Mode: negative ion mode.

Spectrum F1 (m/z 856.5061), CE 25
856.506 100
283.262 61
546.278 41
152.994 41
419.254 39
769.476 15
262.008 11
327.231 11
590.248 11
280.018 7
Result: Ion formula C46H76NNaO10P-; adduct and structure open. Another ion of the same compound would help confirm this. It comes off at 8.9 min.

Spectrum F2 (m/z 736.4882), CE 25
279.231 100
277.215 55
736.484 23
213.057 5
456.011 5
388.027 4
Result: Likely formula C41H72NO8P ([M-H]-, ion C41H71NO8P-). Class: Glycerophospholipids. It comes off at 7.9 min.

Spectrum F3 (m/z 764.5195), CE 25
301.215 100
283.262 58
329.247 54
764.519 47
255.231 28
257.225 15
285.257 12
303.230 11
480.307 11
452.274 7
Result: Lipid: PE 38:5 (C43H76NO8P, [M-H]-). Only the total of carbons and double bonds is known. It comes off at 9.8 min.

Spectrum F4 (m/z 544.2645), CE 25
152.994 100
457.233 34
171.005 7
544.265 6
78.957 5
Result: Ion formula C26H43NO9P-; adduct and structure open. Class: Glycerophospholipids. Another ion of the same compound would help confirm this. It comes off at 1.5 min.

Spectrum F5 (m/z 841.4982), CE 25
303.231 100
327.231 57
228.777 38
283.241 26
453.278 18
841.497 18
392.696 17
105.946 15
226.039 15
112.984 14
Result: Likely formula C48H75O10P ([M-H]-, ion C48H74O10P-). It comes off at 6.2 min.

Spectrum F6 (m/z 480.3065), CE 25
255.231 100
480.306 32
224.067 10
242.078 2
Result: Ion formula C23H47NO7P-; adduct and structure open. It comes off at 2.1 min.

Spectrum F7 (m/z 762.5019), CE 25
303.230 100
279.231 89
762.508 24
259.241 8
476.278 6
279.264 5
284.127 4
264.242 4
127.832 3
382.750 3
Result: Likely formula C43H74NO8P ([M-H]-, ion C43H73NO8P-). It comes off at 8.5 min.

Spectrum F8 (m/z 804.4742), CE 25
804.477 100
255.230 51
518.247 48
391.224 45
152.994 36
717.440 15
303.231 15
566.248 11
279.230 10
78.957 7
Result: Ion formula C42H72NNaO10P-; adduct and structure open. Class: Glycerophospholipids. Another ion of the same compound would help confirm this. It comes off at 8.0 min.

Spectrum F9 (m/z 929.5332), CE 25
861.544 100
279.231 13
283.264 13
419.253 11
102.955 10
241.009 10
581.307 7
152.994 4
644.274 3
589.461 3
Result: Lipid PI 36:2 (C45H83O13P, [M-H+HCOONa]-); chains and positions are not fixed. Another ion of the same compound would help confirm this. It comes off at 9.2 min.

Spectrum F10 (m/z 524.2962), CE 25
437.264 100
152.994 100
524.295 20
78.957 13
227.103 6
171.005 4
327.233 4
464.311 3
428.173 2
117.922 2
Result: Ion formula C24H47NO9P-; adduct and structure open. It comes off at 2.4 min.

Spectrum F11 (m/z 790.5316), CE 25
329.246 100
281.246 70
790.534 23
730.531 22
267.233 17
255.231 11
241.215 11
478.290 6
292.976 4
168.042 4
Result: Likely formula C45H78NO8P ([M-H]-, ion C45H77NO8P-). It comes off at 9.5 min.

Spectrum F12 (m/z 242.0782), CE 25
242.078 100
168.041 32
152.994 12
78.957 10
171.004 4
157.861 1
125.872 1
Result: Ion formula C7H17NO6P-; adduct and structure open. It comes off at 1.0 min.

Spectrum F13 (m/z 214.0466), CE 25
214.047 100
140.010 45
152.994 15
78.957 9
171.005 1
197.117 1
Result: Ion formula C5H13NO6P-; adduct and structure open. It comes off at 1.0 min.

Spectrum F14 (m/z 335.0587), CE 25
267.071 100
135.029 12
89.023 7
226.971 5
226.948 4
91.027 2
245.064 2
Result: Ion formula C11H12N4NaO7-; adduct and structure open. Another ion of the same compound would help confirm this. It comes off at 1.1 min.

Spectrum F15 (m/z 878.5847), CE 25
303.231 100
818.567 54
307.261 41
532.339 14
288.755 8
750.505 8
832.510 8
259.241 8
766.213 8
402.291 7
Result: Fragments are those of a phosphatidylcholine. Mass fits PC 20:2_20:4, C48H84NO8P, as [M+HCOO]-. It comes off at 9.3 min.

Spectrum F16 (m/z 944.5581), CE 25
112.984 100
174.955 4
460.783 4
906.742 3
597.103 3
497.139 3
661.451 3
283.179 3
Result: Ion formula C50H84NNaO12P-; adduct and structure open. Another ion of the same compound would help confirm this. It comes off at 8.8 min.

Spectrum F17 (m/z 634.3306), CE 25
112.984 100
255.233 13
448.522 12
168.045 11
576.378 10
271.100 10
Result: Ion formula C28H54NNaO11P-; adduct and structure open. Another ion of the same compound would help confirm this. It comes off at 2.0 min.

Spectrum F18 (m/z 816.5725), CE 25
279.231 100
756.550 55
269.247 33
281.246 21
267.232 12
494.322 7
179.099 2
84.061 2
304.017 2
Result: Lipid: PC 35:2 (C43H82NO8P, [M+HCOO]-). It comes off at 9.6 min.

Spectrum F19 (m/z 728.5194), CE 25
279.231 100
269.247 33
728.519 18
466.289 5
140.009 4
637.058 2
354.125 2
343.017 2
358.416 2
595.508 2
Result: Likely formula C40H76NO8P ([M-H]-, ion C40H75NO8P-). It comes off at 10.1 min.

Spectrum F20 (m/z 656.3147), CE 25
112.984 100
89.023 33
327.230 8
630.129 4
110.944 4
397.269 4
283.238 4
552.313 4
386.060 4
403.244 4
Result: Ion formula C30H52NNaO11P-; adduct and structure open. Another ion of the same compound would help confirm this. It comes off at 1.6 min.

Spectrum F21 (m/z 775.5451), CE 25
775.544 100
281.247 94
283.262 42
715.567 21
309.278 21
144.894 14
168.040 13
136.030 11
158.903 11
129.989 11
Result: Likely formula C42H81O10P ([M-H]-, ion C42H80O10P-). Class: Glycerophospholipids. It comes off at 10.3 min.

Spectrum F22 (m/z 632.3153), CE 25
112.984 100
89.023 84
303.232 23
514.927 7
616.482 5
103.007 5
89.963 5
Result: Ion formula C28H52NNaO11P-; adduct and structure open. Another ion of the same compound would help confirm this. It comes off at 1.6 min.

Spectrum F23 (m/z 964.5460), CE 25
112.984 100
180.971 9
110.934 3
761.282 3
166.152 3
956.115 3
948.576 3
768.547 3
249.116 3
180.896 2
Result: Ion formula C49H82F3NO12P-; adduct and structure open. Another ion of the same compound would help confirm this. It comes off at 9.5 min.

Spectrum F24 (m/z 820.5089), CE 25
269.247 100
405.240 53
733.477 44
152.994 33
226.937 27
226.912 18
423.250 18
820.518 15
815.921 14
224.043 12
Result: Lipid PS 39:6 (C45H76NO10P, [M-H]-); chains and positions are not fixed. It comes off at 8.3 min.

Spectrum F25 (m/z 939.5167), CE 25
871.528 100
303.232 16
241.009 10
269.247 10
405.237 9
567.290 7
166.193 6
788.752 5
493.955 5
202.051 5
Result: Lipid PI 37:4 (C46H81O13P, [M-H+HCOONa]-); chains and positions are not fixed. Another ion of the same compound would help confirm this. It comes off at 8.5 min.

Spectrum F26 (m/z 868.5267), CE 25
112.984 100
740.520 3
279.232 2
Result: Ion formula C44H80NNaO12P-; adduct and structure open. Another ion of the same compound would help confirm this. It comes off at 8.2 min.

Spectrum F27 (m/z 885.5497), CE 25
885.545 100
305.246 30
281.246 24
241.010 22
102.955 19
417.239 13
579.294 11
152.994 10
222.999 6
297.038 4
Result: Ion formula C47H82O13P-; adduct and structure open. It comes off at 8.4 min.

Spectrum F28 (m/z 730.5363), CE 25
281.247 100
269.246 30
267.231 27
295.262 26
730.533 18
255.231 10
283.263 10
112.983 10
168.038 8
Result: Likely formula C40H78NO8P ([M-H]-, ion C40H77NO8P-). It comes off at 11.1 min.

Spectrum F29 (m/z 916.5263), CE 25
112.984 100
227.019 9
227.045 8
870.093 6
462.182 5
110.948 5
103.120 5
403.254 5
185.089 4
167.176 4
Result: Ion formula C48H80NNaO12P-; adduct and structure open. Another ion of the same compound would help confirm this. It comes off at 7.6 min.

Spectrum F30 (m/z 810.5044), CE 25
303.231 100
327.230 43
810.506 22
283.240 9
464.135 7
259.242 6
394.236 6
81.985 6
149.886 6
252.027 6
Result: Likely formula C47H74NO8P ([M-H]-, ion C47H73NO8P-). It comes off at 7.9 min.

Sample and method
Organism: Mus musculus
Acquired on: Thermo Q Exactive Plus Orbitrap
Study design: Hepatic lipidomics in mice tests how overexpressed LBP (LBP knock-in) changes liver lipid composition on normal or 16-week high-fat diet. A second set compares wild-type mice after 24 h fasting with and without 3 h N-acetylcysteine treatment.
Sample: genotype: wild type; material: liver; treatment: normal diet; method: negative mode, reversed phase C18; time: 16 weeks
Study: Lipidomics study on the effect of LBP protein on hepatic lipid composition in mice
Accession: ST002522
